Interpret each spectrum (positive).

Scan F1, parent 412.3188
86.097 50 C5H12N+
140.144 999 C9H18N+
253.228 682 C15H29N2O+
281.222 190 C16H29N2O2+
299.233 33
Composition C22H42N3O4+; not identified further. Likely class: Carboxylic acids and derivatives. Retention 3.9 min.

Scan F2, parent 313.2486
81.070 31
84.081 35
84.960 25
86.097 120 C5H12N+
91.054 22
92.921 21
95.086 42 C7H11+
97.065 107 C6H9O+
98.097 707 C6H12N+
99.044 27
101.060 237 C5H9O2+
109.101 32
121.101 173 C9H13+
123.081 294 C8H11O+
137.096 25
139.075 50 C8H11O2+
139.111 85 C9H15O+
140.144 999 C9H18N+
141.091 71 C8H13O2+
142.989 23
156.139 111 C9H18NO+
157.122 90 C9H17O2+
159.118 34
171.080 30
192.911 34
200.165 675 C11H22NO2+
211.181 355 C12H23N2O+
220.907 25
239.081 29
239.176 41 C13H23N2O2+ (loss of C4H10O)
242.211 136 C14H28NO2+ (loss of C3H5NO)
248.900 95
257.187 32
266.912 24
276.134 21
313.248 667 precursor
Composition C17H33N2O3+; not identified further. Likely class: Carboxylic acids and derivatives. Retention 4.0 min.

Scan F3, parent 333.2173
86.097 44 C5H12N+
120.081 122 C8H10N+
130.086 48 C6H12NO2+
140.143 190 C9H18N+
174.128 63 C12H16N+
186.149 999 C10H20NO2+
333.217 66 precursor
Ion C19H29N2O3+; neutral C19H28N2O3, RDBE 7; structure open. Retention 4.0 min.

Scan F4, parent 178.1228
91.054 134 C7H7+ (loss of C4H9NO)
119.049 415 C8H7O+ (loss of C3H9N)
178.123 999 precursor
Composition C11H16NO+; not identified further. Retention 4.0 min.
Possible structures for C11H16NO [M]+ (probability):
- trimethyl(phenacyl)azanium, C[N+](C)(C)CC(=O)c1ccccc1: 28%
- (2-formylphenyl)methyl-trimethylazanium, C[N+](C)(C)Cc1ccccc1C=O: 18%
- [(E)-2-(4-hydroxyphenyl)ethenyl]-trimethylazanium, C[N+](C)(C)C=Cc1ccc(O)cc1: 13%
- trimethyl-(4-methylbenzoyl)azanium, Cc1ccc(C(=O)[N+](C)(C)C)cc1: 5%
- something else: 36%

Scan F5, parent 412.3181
84.081 26
86.097 32
140.143 999 C9H18N+
253.227 553 C15H29N2O+
281.222 187 C16H29N2O2+
299.233 88 C16H31N2O3+
412.318 49 precursor
Composition C22H42N3O4+; not identified further. Likely class: Carboxylic acids and derivatives. Retention 4.0 min.

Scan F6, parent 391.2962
79.055 27
86.097 222 C5H12N+
93.070 80 C7H9+
107.085 146 C8H11+
116.071 606 C5H10NO2+
121.101 224 C9H13+
135.117 27
149.024 387 C8H5O3+
163.148 999 C12H19+
166.124 24
167.034 41
178.159 79 C12H20N+
179.168 32
229.155 546 C11H21N2O3+
345.294 26
391.299 301 precursor
Ion formula probably C23H39N2O3+. Retention 4.1 min.

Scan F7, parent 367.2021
120.081 146 C8H10N+
174.128 448 C12H16N+
220.134 999 C13H18NO2+
265.170 42 C18H21N2+
293.163 38
367.200 127 precursor
C22H27N2O3+ fits the precursor and fragments; [M+H]+ of C22H26N2O3. Structure not assigned. Retention 4.1 min.

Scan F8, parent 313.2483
86.060 22
86.097 33
98.097 156 C6H12N+
140.143 999 C9H18N+
144.102 94 C7H14NO2+
200.165 686 C11H22NO2+
211.181 57 C12H23N2O+
313.248 452 precursor
Composition C17H33N2O3+; not identified further. Likely class: Carboxylic acids and derivatives. Retention 4.1 min.

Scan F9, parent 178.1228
91.054 139 C7H7+ (loss of C4H9NO)
119.049 410 C8H7O+ (loss of C3H9N)
178.123 999 precursor
Composition C11H16NO+; not identified further. Retention 4.1 min.
Possible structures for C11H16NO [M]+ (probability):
- trimethyl(phenacyl)azanium, C[N+](C)(C)CC(=O)c1ccccc1: 28%
- (2-formylphenyl)methyl-trimethylazanium, C[N+](C)(C)Cc1ccccc1C=O: 18%
- [(E)-2-(4-hydroxyphenyl)ethenyl]-trimethylazanium, C[N+](C)(C)C=Cc1ccc(O)cc1: 13%
- trimethyl-(4-methylbenzoyl)azanium, Cc1ccc(C(=O)[N+](C)(C)C)cc1: 5%
- something else: 36%

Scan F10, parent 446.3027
84.081 36
140.143 999 C9H18N+
253.228 585 C15H29N2O+
281.222 179 C16H29N2O2+
333.217 82 C19H29N2O3+
446.307 30
Composition C25H40N3O4+; not identified further. Retention 4.2 min.

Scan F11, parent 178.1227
81.070 10
82.074 10
91.054 112 C7H7+ (loss of C4H9NO)
95.086 28 C7H11+ (loss of C4H5NO)
96.089 29
119.049 426 C8H7O+ (loss of C3H9N)
122.060 40 C7H8NO+ (loss of C4H8)
122.105 13
178.123 999 precursor
Composition C11H16NO+; not identified further. Retention 4.2 min.
Possible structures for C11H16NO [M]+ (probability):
- [(E)-2-(4-hydroxyphenyl)ethenyl]-trimethylazanium, C[N+](C)(C)C=Cc1ccc(O)cc1: 12%
- trimethyl(phenacyl)azanium, C[N+](C)(C)CC(=O)c1ccccc1: 10%
- trimethyl-(4-methylbenzoyl)azanium, Cc1ccc(C(=O)[N+](C)(C)C)cc1: 6%
- (2-formylphenyl)methyl-trimethylazanium, C[N+](C)(C)Cc1ccccc1C=O: 5%
- something else: 67%

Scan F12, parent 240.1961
79.055 111 C6H7+
81.070 343 C6H9+
83.086 116 C6H11+
85.065 32
93.070 167 C7H9+
95.086 543 C7H11+
97.065 26
97.102 110 C7H13+
105.070 30
107.086 203 C8H11+
109.101 298 C8H13+
111.081 26
121.101 550 C9H13+
123.081 23
123.117 87 C9H15+
125.096 21
131.085 32
135.117 253 C10H15+
145.101 33
149.133 22
163.148 54 C12H19+ (loss of C2H7NO2)
167.994 32
177.164 381 C13H21+ (loss of CH5NO2)
187.148 141 C14H19+ (loss of 2 H2O + NH3)
195.175 100 C13H23O+ (loss of CH3NO)
205.159 135 C14H21O+ (loss of H2O + NH3)
222.186 33
223.170 999 C14H23O2+ (loss of NH3)
240.196 185 precursor
Composition C14H26NO2+; not identified further. Retention 4.2 min.

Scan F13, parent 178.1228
91.054 121 C7H7+ (loss of C4H9NO)
119.049 387 C8H7O+ (loss of C3H9N)
178.123 999 precursor
Composition C11H16NO+; not identified further. Retention 4.3 min.
Possible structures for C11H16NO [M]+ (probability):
- trimethyl(phenacyl)azanium, C[N+](C)(C)CC(=O)c1ccccc1: 28%
- (2-formylphenyl)methyl-trimethylazanium, C[N+](C)(C)Cc1ccccc1C=O: 18%
- [(E)-2-(4-hydroxyphenyl)ethenyl]-trimethylazanium, C[N+](C)(C)C=Cc1ccc(O)cc1: 13%
- trimethyl-(4-methylbenzoyl)azanium, Cc1ccc(C(=O)[N+](C)(C)C)cc1: 5%
- something else: 36%

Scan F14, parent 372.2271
86.097 66 C5H12N+
135.117 48 C10H15+
140.058 38
144.081 42 C10H10N+
168.080 41 C12H10N+
184.113 452 C13H14N+
185.071 72 C11H9N2O+
186.128 270 C13H16N+
187.121 53
196.112 214 C14H14N+
198.128 498 C14H16N+
213.139 556 C14H17N2+
224.107 161 C15H14NO+
270.185 209 C18H24NO+
298.234 44
316.191 777 C19H26NO3+ (loss of C2H4N2)
332.304 41
355.202 999 C21H27N2O3+ (loss of NH3)
Likely formula C21H29N3O3 ([M+H]+, ion C21H30N3O3+). Likely class: Carboxylic acids and derivatives. Retention 4.3 min.

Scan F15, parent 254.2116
81.070 135 C6H9+
83.086 116 C6H11+
85.101 16 C6H13+
91.054 20 C7H7+
93.070 72 C7H9+
95.086 173 C7H11+
97.065 45 C6H9O+
97.101 60 C7H13+
99.044 75 C5H7O2+
100.076 28 C5H10NO+
107.086 100 C8H11+
109.101 145 C8H13+
111.081 33 C7H11O+
111.117 30 C8H15+
117.070 23 C9H9+
121.101 125 C9H13+
123.117 23 C9H15+
124.112 66 C8H14N+
125.096 15 C8H13O+
135.117 125 C10H15+
138.128 86 C9H16N+
139.112 20 C9H15O+
149.132 26 C11H17+
152.143 120 C10H18N+
166.159 60 C11H20N+ (loss of C4H8O2)
180.066 16
191.179 117 C14H23+ (loss of CH5NO2)
201.164 18 C15H21+ (loss of 2 H2O + NH3)
208.172 27
208.206 323 C14H26N+ (loss of CH2O2)
209.190 31 C14H25O+ (loss of CH3NO)
218.190 30 C15H24N+ (loss of 2 H2O)
226.217 70 C14H28NO+ (loss of CO)
236.175 15
236.200 52 C15H26NO+ (loss of H2O)
254.212 999 precursor
Composition C15H28NO2+; not identified further. Retention 4.4 min.

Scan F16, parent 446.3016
84.081 35
86.097 65 C5H12N+
120.081 38
140.144 999 C9H18N+
174.128 435 C12H16N+
204.176 23
225.160 28
253.227 261 C15H29N2O+
281.223 77 C16H29N2O2+
287.212 367 C18H27N2O+
315.207 117 C19H27N2O2+
333.217 183 C19H29N2O3+
446.296 52 precursor
Composition C25H40N3O4+; not identified further. Retention 4.4 min.

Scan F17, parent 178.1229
91.054 139 C7H7+ (loss of C4H9NO)
119.049 416 C8H7O+ (loss of C3H9N)
149.023 10
150.027 42
178.123 999 precursor
Composition C11H16NO+; not identified further. Retention 4.4 min.
Possible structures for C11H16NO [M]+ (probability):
- trimethyl(phenacyl)azanium, C[N+](C)(C)CC(=O)c1ccccc1: 31%
- something else: 69%

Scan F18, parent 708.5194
81.070 78 C6H9+
83.086 107 C6H11+
85.101 59 C6H13+
95.086 117 C7H11+
97.101 83 C7H13+
109.101 79 C8H13+
111.117 35
123.117 37
239.238 25
313.273 62 C19H37O3+
327.289 49 C20H39O3+
567.499 999 C35H67O5+
Composition C37H75NO9P+; not identified further. Likely class: Glycerophospholipids. Retention 4.5 min.

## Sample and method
Organism or sample type: Amycolatopsis
Mass spectrometer: Q-Exactive
Preparation in this study: Cell culture extracts analysed by LC-MS/MS on a Q-Exactive instrument.
Study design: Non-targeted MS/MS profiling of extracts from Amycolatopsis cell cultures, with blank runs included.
Method: Q-Exactive LC-MS/MS
Material: cell culture extract
Data set: Amycolatopsis Extracts
Tags: Amycolatopsis, LC-MS/MS, extracts
MassIVE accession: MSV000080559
